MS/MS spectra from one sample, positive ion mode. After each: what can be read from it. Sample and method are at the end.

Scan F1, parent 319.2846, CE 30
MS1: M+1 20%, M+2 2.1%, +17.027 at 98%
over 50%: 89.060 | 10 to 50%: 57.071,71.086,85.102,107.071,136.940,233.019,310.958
The ion is C18H39O4+. Class: Organooxygen compounds. (p = 1.00). RT = 267 s.
Peak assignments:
- m/z 57.071 C4H9+
- m/z 71.086 C5H11+
- m/z 85.102 C6H13+
- m/z 107.071 C4H11O3+

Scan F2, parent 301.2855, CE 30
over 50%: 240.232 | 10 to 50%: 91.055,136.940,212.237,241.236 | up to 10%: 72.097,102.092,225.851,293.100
C17H37N2O2+; most likely C17H36N2O2 as [M+H]+. No structure assigned. (p = 0.93). RT = 276 s.
Chance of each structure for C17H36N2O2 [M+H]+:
- lauramidopropyl dimethylamine oxide, CCCCCCCCCCCC(=O)NCCC[N+](C)(C)[O-], p=0.29
- N-[3-(2-hydroxyethylamino)propyl]dodecanamide, CCCCCCCCCCCC(=O)NCCCNCCO, p=0.21
- other, p=0.50
Peak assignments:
- m/z 91.055 C7H7+
- m/z 102.092 C5H12NO+
- m/z 240.232 C15H30NO+

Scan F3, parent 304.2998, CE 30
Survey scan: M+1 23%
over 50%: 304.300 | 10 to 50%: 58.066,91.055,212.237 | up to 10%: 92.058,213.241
[M]+ of C21H38N: Benzododecinium, CCCCCCCCCCCC[N+](C)(C)Cc1ccccc1, or an isomer much like it. Class: Benzene and substituted derivatives. (p = 0.96). RT = 290 s.
Chance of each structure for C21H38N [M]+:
- Benzododecinium, CCCCCCCCCCCC[N+](C)(C)Cc1ccccc1, p=0.96
- other, p=0.04
Peak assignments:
- m/z 58.066 C3H8N+
- m/z 91.055 C7H7+
- m/z 212.237 C14H30N+
- m/z 304.300 C21H38N+ precursor

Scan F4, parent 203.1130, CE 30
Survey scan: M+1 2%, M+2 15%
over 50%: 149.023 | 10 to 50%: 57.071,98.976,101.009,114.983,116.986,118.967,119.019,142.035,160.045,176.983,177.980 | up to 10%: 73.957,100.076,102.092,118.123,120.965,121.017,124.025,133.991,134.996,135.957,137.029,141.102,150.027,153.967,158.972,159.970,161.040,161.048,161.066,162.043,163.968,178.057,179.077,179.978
No annotation. RT = 285 s

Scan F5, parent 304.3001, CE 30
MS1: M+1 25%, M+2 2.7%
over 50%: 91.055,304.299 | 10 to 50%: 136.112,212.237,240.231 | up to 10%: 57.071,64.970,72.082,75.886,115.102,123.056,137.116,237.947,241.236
The ion is C21H38N+. Class: Benzene and substituted derivatives. (p = 1.00). RT = 265 s.
Chance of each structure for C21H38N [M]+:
- benzyl-dodecan-2-yl-dimethylazanium, CCCCCCCCCCC(C)[N+](C)(C)Cc1ccccc1, p=0.17
- other, p=0.83
Peak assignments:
- m/z 57.071 C4H9+
- m/z 72.082 C4H10N+
- m/z 91.055 C7H7+
- m/z 136.112 C9H14N+
- m/z 212.237 C14H30N+
- m/z 304.299 C21H38N+ precursor

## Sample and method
Organism or sample type: Homo sapiens
MS platform: Thermo Q Exactive Orbitrap
Material: cultured cells
Strain: THP1
Genotype: IFITM3 overexpression
This injection: group: THP1 Oe-IFITM3; chromatography: Reversed phase; ACQUITY UPLC HSS T3 (150 x 2.1mm,1.8um)
Project: IFN-inducible phospholipid levels govern endosomal antiviral immunity
